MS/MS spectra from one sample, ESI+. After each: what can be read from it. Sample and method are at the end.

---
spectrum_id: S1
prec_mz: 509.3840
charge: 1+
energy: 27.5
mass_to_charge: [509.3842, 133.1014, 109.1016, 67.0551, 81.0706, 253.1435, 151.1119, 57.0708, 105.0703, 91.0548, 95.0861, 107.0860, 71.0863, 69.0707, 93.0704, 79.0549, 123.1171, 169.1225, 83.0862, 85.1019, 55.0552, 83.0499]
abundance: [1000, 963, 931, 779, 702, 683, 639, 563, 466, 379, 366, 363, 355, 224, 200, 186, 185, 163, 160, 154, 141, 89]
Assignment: Ion formula C30H53O6+; adduct and structure open. Confidence 0.98.
Peak formulas, by exact mass: 55.0552: C4H7+ | 57.0708: C4H9+ | 67.0551: C5H7+ | 69.0707: C5H9+ | 71.0863: C5H11+ | 79.0549: C6H7+ | 81.0706: C6H9+ | 83.0499: C5H7O+ | 83.0862: C6H11+ | 85.1019: C6H13+ | 91.0548: C7H7+ | 93.0704: C7H9+ | 95.0861: C7H11+ | 105.0703: C8H9+ | 107.0860: C8H11+ | 109.1016: C8H13+ | 123.1171: C9H15+ | 133.1014: C10H13+ | 151.1119: C10H15O+ | 169.1225: C10H17O2+ | 253.1435: C14H21O4+ | 509.3842: precursor

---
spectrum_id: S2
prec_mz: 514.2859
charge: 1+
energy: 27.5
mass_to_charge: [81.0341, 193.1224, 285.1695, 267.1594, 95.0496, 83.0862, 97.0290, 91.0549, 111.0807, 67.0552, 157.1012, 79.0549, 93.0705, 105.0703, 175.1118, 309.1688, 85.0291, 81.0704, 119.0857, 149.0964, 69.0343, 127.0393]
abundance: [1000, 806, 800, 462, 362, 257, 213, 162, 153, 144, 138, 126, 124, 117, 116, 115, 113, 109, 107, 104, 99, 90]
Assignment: C22H44NO12+; most likely C22H40O12 as [M+NH4]+. No structure assigned. Confidence 0.94.
Peak formulas, by exact mass: 67.0552: C5H7+ | 69.0343: C4H5O+ | 79.0549: C6H7+ | 81.0341: C5H5O+ | 81.0704: C6H9+ | 83.0862: C6H11+ | 85.0291: C4H5O2+ | 91.0549: C7H7+ | 93.0705: C7H9+ | 95.0496: C6H7O+ | 97.0290: C5H5O2+ | 105.0703: C8H9+ | 111.0807: C7H11O+ | 119.0857: C9H11+ | 127.0393: C6H7O3+ | 149.0964: C10H13O+ | 157.1012: C12H13+ | 175.1118: C12H15O+ | 193.1224: C12H17O2+ | 267.1594: C15H23O4+

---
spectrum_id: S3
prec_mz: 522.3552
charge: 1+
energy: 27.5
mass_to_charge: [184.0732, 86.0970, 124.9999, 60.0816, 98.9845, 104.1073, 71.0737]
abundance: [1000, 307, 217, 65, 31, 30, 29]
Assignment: Level 3: LPC 18:1 | C26H52NO7P | [M+H]+.
Peak formulas, by exact mass: 60.0816: C3H10N+ | 86.0970: C5H12N+ | 124.9999: C2H6O4P+ | 184.0732: C5H15NO4P+

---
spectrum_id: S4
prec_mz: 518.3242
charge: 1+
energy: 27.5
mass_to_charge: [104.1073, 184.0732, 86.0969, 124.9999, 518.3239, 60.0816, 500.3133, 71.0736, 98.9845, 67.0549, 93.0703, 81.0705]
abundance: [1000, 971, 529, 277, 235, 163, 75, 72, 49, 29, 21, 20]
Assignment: [M+H]+ of LPC 18:3, C26H48NO7P (rule-based lipid annotation).
Peak formulas, by exact mass: 60.0816: C3H10N+ | 86.0969: C5H12N+ | 98.9845: H4O4P+ | 104.1073: C5H14NO+ | 124.9999: C2H6O4P+ | 184.0732: C5H15NO4P+ | 500.3133: C26H47NO6P+ | 518.3239: precursor

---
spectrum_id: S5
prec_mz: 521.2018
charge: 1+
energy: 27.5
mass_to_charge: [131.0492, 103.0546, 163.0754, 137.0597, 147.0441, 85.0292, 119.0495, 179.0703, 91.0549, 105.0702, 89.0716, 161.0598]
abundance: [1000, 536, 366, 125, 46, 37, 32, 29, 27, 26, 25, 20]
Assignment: Ion formula C26H33O11+; adduct and structure open. Confidence 1.00.
Peak formulas, by exact mass: 103.0546: C8H7+ | 131.0492: C9H7O+ | 137.0597: C8H9O2+ | 147.0441: C9H7O2+ | 163.0754: C10H11O2+

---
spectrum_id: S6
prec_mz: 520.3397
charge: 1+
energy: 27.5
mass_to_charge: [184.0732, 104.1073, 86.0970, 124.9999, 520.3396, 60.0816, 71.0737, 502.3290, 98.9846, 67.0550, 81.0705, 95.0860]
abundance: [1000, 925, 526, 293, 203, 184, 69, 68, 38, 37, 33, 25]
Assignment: Level 3: LPC 18:2 | C26H50NO7P | [M+H]+.
Peak formulas, by exact mass: 60.0816: C3H10N+ | 86.0970: C5H12N+ | 104.1073: C5H14NO+ | 124.9999: C2H6O4P+ | 184.0732: C5H15NO4P+ | 502.3290: C26H49NO6P+ | 520.3396: precursor

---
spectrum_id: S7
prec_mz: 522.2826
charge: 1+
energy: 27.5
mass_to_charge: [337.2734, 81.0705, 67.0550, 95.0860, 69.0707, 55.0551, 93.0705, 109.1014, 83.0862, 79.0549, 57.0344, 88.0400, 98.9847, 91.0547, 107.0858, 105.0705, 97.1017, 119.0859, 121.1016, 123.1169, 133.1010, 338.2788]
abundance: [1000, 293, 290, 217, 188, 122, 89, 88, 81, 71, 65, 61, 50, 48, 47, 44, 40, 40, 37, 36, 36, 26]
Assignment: Ion formula C24H45NO9P+; adduct and structure open. Class: Glycerophospholipids. Confidence 0.99.
Peak formulas, by exact mass: 55.0551: C4H7+ | 57.0344: C3H5O+ | 67.0550: C5H7+ | 69.0707: C5H9+ | 79.0549: C6H7+ | 81.0705: C6H9+ | 83.0862: C6H11+ | 88.0400: C3H6NO2+ | 91.0547: C7H7+ | 93.0705: C7H9+ | 95.0860: C7H11+ | 97.1017: C7H13+ | 98.9847: H4O4P+ | 105.0705: C8H9+ | 107.0858: C8H11+ | 109.1014: C8H13+ | 119.0859: C9H11+ | 337.2734: C21H37O3+

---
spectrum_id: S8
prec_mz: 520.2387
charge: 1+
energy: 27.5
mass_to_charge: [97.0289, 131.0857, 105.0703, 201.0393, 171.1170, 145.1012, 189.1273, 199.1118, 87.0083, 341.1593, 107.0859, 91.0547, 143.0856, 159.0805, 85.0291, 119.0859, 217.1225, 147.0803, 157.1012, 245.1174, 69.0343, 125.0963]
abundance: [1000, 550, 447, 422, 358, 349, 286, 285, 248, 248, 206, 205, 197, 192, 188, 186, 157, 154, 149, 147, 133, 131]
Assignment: C23H38NO12+; most likely C23H34O12 as [M+NH4]+. No structure assigned. Confidence 0.97.
Peak formulas, by exact mass: 69.0343: C4H5O+ | 85.0291: C4H5O2+ | 87.0083: C3H3O3+ | 91.0547: C7H7+ | 97.0289: C5H5O2+ | 105.0703: C8H9+ | 107.0859: C8H11+ | 119.0859: C9H11+ | 125.0963: C8H13O+ | 131.0857: C10H11+ | 143.0856: C11H11+ | 145.1012: C11H13+ | 147.0803: C10H11O+ | 157.1012: C12H13+ | 159.0805: C11H11O+ | 171.1170: C13H15+ | 189.1273: C13H17O+ | 199.1118: C14H15O+ | 201.0393: C8H9O6+ | 217.1225: C14H17O2+ | 245.1174: C15H17O3+ | 341.1593: C17H25O7+

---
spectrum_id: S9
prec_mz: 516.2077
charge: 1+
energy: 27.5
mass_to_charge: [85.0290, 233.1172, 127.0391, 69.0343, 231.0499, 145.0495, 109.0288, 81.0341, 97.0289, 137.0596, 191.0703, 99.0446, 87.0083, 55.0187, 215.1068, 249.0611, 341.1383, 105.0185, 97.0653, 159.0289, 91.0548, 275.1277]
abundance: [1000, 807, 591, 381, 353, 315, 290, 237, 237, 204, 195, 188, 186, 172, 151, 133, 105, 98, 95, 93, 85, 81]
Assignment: C23H34NO12+; most likely C23H30O12 as [M+NH4]+. No structure assigned. Confidence 0.99.
Peak formulas, by exact mass: 55.0187: C3H3O+ | 69.0343: C4H5O+ | 81.0341: C5H5O+ | 85.0290: C4H5O2+ | 87.0083: C3H3O3+ | 91.0548: C7H7+ | 97.0289: C5H5O2+ | 97.0653: C6H9O+ | 99.0446: C5H7O2+ | 105.0185: C3H5O4+ | 109.0288: C6H5O2+ | 127.0391: C6H7O3+ | 137.0596: C8H9O2+ | 145.0495: C6H9O4+ | 159.0289: C6H7O5+ | 191.0703: C11H11O3+ | 215.1068: C14H15O2+ | 231.0499: C9H11O7+ | 233.1172: C14H17O3+ | 249.0611: C9H13O8+ | 275.1277: C16H19O4+ | 341.1383: C20H21O5+

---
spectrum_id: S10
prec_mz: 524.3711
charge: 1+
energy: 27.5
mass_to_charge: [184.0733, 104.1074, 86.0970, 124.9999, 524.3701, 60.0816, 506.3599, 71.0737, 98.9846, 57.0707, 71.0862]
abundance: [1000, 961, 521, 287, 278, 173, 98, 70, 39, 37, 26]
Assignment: lysophosphatidylcholine; LPC 18:0; C26H54NO7P; [M+H]+.
Peak formulas, by exact mass: 60.0816: C3H10N+ | 86.0970: C5H12N+ | 104.1074: C5H14NO+ | 124.9999: C2H6O4P+ | 184.0733: C5H15NO4P+ | 506.3599: C26H53NO6P+ | 524.3701: precursor

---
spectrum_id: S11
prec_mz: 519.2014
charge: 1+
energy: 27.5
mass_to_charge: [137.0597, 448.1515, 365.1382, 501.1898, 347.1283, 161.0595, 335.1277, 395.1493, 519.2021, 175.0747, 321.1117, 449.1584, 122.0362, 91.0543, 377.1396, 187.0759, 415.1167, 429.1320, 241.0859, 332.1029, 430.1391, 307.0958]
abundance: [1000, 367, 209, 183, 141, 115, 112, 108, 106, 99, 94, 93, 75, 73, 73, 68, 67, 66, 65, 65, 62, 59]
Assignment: Ion formula C30H31O8+; adduct and structure open. Confidence 0.95.
Peak formulas, by exact mass: 91.0543: C7H7+ | 137.0597: C8H9O2+ | 161.0595: C10H9O2+ | 175.0747: C11H11O2+ | 187.0759: C12H11O2+ | 241.0859: C15H13O3+ | 307.0958: C19H15O4+ | 321.1117: C20H17O4+ | 335.1277: C21H19O4+ | 347.1283: C22H19O4+ | 365.1382: C22H21O5+ | 377.1396: C23H21O5+ | 395.1493: C23H23O6+ | 448.1515: C26H24O7+• | 501.1898: C30H29O7+ | 519.2021: precursor

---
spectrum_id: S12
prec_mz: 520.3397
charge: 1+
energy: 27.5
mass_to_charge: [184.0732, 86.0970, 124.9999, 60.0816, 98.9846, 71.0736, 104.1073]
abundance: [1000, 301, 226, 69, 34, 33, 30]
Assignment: Lipid: LPC 18:2 (C26H50NO7P, [M+H]+).
Peak formulas, by exact mass: 60.0816: C3H10N+ | 86.0970: C5H12N+ | 124.9999: C2H6O4P+ | 184.0732: C5H15NO4P+

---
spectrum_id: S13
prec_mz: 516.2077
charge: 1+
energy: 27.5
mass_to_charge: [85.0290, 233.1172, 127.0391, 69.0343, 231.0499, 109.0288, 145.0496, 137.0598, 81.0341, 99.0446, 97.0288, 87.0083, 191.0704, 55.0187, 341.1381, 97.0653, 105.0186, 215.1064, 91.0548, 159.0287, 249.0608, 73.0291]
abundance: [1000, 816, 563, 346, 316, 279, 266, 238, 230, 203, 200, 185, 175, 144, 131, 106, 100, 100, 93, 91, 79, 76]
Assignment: C23H34NO12+; most likely C23H30O12 as [M+NH4]+. No structure assigned. Confidence 0.99.
Peak formulas, by exact mass: 55.0187: C3H3O+ | 69.0343: C4H5O+ | 73.0291: C3H5O2+ | 81.0341: C5H5O+ | 85.0290: C4H5O2+ | 87.0083: C3H3O3+ | 91.0548: C7H7+ | 97.0288: C5H5O2+ | 97.0653: C6H9O+ | 99.0446: C5H7O2+ | 105.0186: C3H5O4+ | 109.0288: C6H5O2+ | 127.0391: C6H7O3+ | 137.0598: C8H9O2+ | 145.0496: C6H9O4+ | 159.0287: C6H7O5+ | 191.0704: C11H11O3+ | 215.1064: C14H15O2+ | 231.0499: C9H11O7+ | 233.1172: C14H17O3+ | 249.0608: C9H13O8+ | 341.1381: C20H21O5+

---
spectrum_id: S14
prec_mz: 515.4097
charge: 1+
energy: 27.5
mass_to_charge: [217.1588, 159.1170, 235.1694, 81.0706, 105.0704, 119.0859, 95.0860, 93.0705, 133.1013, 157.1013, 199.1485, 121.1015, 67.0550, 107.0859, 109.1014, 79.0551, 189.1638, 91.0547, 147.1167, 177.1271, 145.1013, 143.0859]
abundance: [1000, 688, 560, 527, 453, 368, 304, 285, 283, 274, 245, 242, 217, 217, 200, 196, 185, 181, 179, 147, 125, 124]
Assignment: Level 3: related to the [M+H]+ ion of a known compound, CC(C(O)C=CC(C)(C)O)C1CCC2(C)C3C(=O)C=C4C(CCC(O)C4(C)C)C3(C)CCC12C, with +C3H6 (+42.0470 Da). That gives C33H54O4 ([M+H]+). The scaffold is a hypothesis.
Peak formulas, by exact mass: 67.0550: C5H7+ | 79.0551: C6H7+ | 81.0706: C6H9+ | 91.0547: C7H7+ | 93.0705: C7H9+ | 95.0860: C7H11+ | 105.0704: C8H9+ | 107.0859: C8H11+ | 109.1014: C8H13+ | 119.0859: C9H11+ | 121.1015: C9H13+ | 133.1013: C10H13+ | 143.0859: C11H11+ | 145.1013: C11H13+ | 147.1167: C11H15+ | 157.1013: C12H13+ | 159.1170: C12H15+ | 177.1271: C12H17O+ | 189.1638: C14H21+ | 199.1485: C15H19+ | 217.1588: C15H21O+

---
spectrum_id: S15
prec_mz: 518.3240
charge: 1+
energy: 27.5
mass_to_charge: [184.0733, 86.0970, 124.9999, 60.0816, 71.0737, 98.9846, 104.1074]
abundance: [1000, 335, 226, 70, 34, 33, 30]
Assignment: Level 3: LPC 18:3 | C26H48NO7P | [M+H]+.
Peak formulas, by exact mass: 60.0816: C3H10N+ | 86.0970: C5H12N+ | 124.9999: C2H6O4P+ | 184.0733: C5H15NO4P+

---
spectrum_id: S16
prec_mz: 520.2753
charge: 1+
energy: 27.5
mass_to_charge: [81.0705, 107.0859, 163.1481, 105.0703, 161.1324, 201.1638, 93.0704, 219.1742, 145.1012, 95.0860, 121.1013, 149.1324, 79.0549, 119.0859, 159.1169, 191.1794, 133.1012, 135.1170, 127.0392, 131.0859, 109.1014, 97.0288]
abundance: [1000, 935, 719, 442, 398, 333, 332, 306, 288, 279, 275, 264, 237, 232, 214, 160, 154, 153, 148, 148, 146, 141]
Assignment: C24H42NO11+; most likely C24H38O11 as [M+NH4]+. No structure assigned. Confidence 0.95.
Peak formulas, by exact mass: 79.0549: C6H7+ | 81.0705: C6H9+ | 93.0704: C7H9+ | 95.0860: C7H11+ | 97.0288: C5H5O2+ | 105.0703: C8H9+ | 107.0859: C8H11+ | 109.1014: C8H13+ | 119.0859: C9H11+ | 121.1013: C9H13+ | 127.0392: C6H7O3+ | 131.0859: C10H11+ | 133.1012: C10H13+ | 135.1170: C10H15+ | 145.1012: C11H13+ | 149.1324: C11H17+ | 159.1169: C12H15+ | 161.1324: C12H17+ | 163.1481: C12H19+ | 191.1794: C14H23+ | 201.1638: C15H21+ | 219.1742: C15H23O+

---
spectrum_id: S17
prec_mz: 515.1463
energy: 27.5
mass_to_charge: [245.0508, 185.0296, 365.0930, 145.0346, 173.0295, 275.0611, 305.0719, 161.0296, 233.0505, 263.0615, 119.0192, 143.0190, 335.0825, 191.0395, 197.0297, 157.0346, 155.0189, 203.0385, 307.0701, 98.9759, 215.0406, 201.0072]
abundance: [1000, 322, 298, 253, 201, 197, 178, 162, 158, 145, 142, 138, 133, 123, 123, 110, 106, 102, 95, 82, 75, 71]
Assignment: Unassigned.

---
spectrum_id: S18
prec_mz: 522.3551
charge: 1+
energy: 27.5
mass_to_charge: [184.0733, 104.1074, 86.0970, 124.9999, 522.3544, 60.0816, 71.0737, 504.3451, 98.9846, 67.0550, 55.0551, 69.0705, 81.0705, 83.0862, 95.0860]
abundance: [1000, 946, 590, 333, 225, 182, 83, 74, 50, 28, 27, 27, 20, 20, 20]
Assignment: LPC 18:1, C26H52NO7P, [M+H]+; lysophosphatidylcholine by its class-specific fragments.
Peak formulas, by exact mass: 60.0816: C3H10N+ | 86.0970: C5H12N+ | 98.9846: H4O4P+ | 104.1074: C5H14NO+ | 124.9999: C2H6O4P+ | 184.0733: C5H15NO4P+ | 504.3451: C26H51NO6P+ | 522.3544: precursor

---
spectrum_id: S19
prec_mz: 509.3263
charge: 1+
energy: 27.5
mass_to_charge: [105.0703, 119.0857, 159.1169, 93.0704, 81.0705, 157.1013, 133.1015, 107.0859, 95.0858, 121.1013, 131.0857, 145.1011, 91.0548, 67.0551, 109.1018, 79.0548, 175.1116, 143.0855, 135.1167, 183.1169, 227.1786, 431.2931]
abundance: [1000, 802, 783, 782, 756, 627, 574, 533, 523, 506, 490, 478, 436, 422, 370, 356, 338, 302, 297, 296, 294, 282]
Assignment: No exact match. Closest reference: Alisol F 24-acetate, CC(=O)OC(C1CC(C)C2=C3CC(O)C4C5(C)CCC(=O)C(C)(C)C5CCC4(C)C3(C)CC2O1)C(C)(C)O ([M+H-H2O]+ 513.3575), shifted by -4.0313 (-H4). Ion formula C32H45O5+. The link is tentative.
Peak formulas, by exact mass: 67.0551: C5H7+ | 79.0548: C6H7+ | 81.0705: C6H9+ | 91.0548: C7H7+ | 93.0704: C7H9+ | 95.0858: C7H11+ | 105.0703: C8H9+ | 107.0859: C8H11+ | 109.1018: C8H13+ | 119.0857: C9H11+ | 121.1013: C9H13+ | 131.0857: C10H11+ | 133.1015: C10H13+ | 135.1167: C10H15+ | 143.0855: C11H11+ | 145.1011: C11H13+ | 157.1013: C12H13+ | 159.1169: C12H15+ | 175.1116: C12H15O+ | 183.1169: C14H15+

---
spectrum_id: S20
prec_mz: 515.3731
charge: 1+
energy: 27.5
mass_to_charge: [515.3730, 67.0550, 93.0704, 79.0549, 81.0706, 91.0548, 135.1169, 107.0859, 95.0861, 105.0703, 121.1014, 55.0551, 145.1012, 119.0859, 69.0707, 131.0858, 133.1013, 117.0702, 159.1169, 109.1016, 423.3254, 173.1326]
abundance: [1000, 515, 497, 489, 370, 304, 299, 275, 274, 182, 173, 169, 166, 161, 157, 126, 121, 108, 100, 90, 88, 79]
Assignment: Ion formula C32H51O5+; adduct and structure open. Confidence 0.99.
Peak formulas, by exact mass: 55.0551: C4H7+ | 67.0550: C5H7+ | 69.0707: C5H9+ | 79.0549: C6H7+ | 81.0706: C6H9+ | 91.0548: C7H7+ | 93.0704: C7H9+ | 95.0861: C7H11+ | 105.0703: C8H9+ | 107.0859: C8H11+ | 109.1016: C8H13+ | 117.0702: C9H9+ | 119.0859: C9H11+ | 121.1014: C9H13+ | 131.0858: C10H11+ | 133.1013: C10H13+ | 135.1169: C10H15+ | 145.1012: C11H13+ | 159.1169: C12H15+ | 173.1326: C13H17+ | 423.3254: C29H43O2+ | 515.3730: precursor

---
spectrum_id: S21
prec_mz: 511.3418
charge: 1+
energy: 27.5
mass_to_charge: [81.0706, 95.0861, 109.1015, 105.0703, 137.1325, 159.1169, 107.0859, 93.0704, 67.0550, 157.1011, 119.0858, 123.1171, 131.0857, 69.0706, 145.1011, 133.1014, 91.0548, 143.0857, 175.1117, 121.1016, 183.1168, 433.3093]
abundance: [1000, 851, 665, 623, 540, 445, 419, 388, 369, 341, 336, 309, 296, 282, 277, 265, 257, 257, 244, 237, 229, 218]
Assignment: Ion formula C32H47O5+; adduct and structure open. Confidence 0.92.
Peak formulas, by exact mass: 67.0550: C5H7+ | 69.0706: C5H9+ | 81.0706: C6H9+ | 91.0548: C7H7+ | 93.0704: C7H9+ | 95.0861: C7H11+ | 105.0703: C8H9+ | 107.0859: C8H11+ | 109.1015: C8H13+ | 119.0858: C9H11+ | 121.1016: C9H13+ | 123.1171: C9H15+ | 131.0857: C10H11+ | 133.1014: C10H13+ | 137.1325: C10H17+ | 143.0857: C11H11+ | 145.1011: C11H13+ | 157.1011: C12H13+ | 159.1169: C12H15+ | 175.1117: C12H15O+ | 183.1168: C14H15+ | 433.3093: C30H41O2+

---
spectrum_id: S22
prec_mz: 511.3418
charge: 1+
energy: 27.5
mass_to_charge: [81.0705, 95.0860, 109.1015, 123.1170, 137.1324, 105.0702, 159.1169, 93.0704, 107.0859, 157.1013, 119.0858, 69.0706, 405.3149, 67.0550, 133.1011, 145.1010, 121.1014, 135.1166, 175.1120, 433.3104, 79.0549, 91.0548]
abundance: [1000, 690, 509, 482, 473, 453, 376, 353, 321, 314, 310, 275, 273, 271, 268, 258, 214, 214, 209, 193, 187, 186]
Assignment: Ion formula C32H47O5+; adduct and structure open. Confidence 0.92.
Peak formulas, by exact mass: 67.0550: C5H7+ | 69.0706: C5H9+ | 79.0549: C6H7+ | 81.0705: C6H9+ | 91.0548: C7H7+ | 93.0704: C7H9+ | 95.0860: C7H11+ | 105.0702: C8H9+ | 107.0859: C8H11+ | 109.1015: C8H13+ | 119.0858: C9H11+ | 121.1014: C9H13+ | 123.1170: C9H15+ | 133.1011: C10H13+ | 135.1166: C10H15+ | 137.1324: C10H17+ | 145.1010: C11H13+ | 157.1013: C12H13+ | 159.1169: C12H15+ | 175.1120: C12H15O+ | 405.3149: C29H41O+ | 433.3104: C30H41O2+

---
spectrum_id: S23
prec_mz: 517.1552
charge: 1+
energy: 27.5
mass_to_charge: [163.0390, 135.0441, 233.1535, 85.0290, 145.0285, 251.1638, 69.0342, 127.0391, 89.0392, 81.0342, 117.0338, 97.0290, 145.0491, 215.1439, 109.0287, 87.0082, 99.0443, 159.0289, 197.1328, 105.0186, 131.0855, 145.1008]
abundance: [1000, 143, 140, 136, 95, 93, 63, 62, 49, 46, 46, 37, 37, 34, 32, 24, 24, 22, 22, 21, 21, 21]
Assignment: Ion formula C22H29O14+; adduct and structure open. Confidence 1.00.
Peak formulas, by exact mass: 69.0342: C4H5O+ | 81.0342: C5H5O+ | 85.0290: C4H5O2+ | 89.0392: C7H5+ | 117.0338: C8H5O+ | 127.0391: C6H7O3+ | 135.0441: C8H7O2+ | 145.0285: C9H5O2+ | 163.0390: C9H7O3+ | 233.1535: C15H21O2+ | 251.1638: C15H23O3+

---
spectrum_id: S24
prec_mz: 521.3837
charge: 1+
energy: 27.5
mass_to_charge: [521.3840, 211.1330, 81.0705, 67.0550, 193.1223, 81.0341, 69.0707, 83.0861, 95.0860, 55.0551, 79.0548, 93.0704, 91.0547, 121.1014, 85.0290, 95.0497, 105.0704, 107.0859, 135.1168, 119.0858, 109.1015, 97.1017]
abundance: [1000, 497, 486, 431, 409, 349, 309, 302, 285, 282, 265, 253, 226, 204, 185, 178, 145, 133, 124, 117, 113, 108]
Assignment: Ion formula C31H53O6+; adduct and structure open. Confidence 0.93.
Peak formulas, by exact mass: 55.0551: C4H7+ | 67.0550: C5H7+ | 69.0707: C5H9+ | 79.0548: C6H7+ | 81.0341: C5H5O+ | 81.0705: C6H9+ | 83.0861: C6H11+ | 85.0290: C4H5O2+ | 91.0547: C7H7+ | 93.0704: C7H9+ | 95.0497: C6H7O+ | 95.0860: C7H11+ | 97.1017: C7H13+ | 105.0704: C8H9+ | 107.0859: C8H11+ | 109.1015: C8H13+ | 119.0858: C9H11+ | 121.1014: C9H13+ | 135.1168: C10H15+ | 193.1223: C12H17O2+ | 211.1330: C12H19O3+ | 521.3840: precursor

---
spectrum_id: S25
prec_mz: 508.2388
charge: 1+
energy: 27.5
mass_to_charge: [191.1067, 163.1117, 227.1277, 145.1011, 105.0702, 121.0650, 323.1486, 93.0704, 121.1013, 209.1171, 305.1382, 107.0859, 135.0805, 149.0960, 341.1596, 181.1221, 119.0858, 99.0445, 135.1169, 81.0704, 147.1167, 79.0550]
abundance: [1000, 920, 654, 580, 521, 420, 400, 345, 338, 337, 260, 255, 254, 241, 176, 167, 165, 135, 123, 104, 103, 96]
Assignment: C22H38NO12+; most likely C22H34O12 as [M+NH4]+. No structure assigned. Confidence 0.78.
Peak formulas, by exact mass: 79.0550: C6H7+ | 81.0704: C6H9+ | 93.0704: C7H9+ | 99.0445: C5H7O2+ | 105.0702: C8H9+ | 107.0859: C8H11+ | 119.0858: C9H11+ | 121.0650: C8H9O+ | 121.1013: C9H13+ | 135.0805: C9H11O+ | 135.1169: C10H15+ | 145.1011: C11H13+ | 147.1167: C11H15+ | 149.0960: C10H13O+ | 163.1117: C11H15O+ | 181.1221: C11H17O2+ | 191.1067: C12H15O2+ | 209.1171: C12H17O3+ | 227.1277: C12H19O4+ | 341.1596: C17H25O7+

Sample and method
Source given for the study: Liriodendron chinense
Mass spectrometer: Q Exactive
Study: Reference metabolome of Liriodendron chinense, several tissues, redundant spectra removed
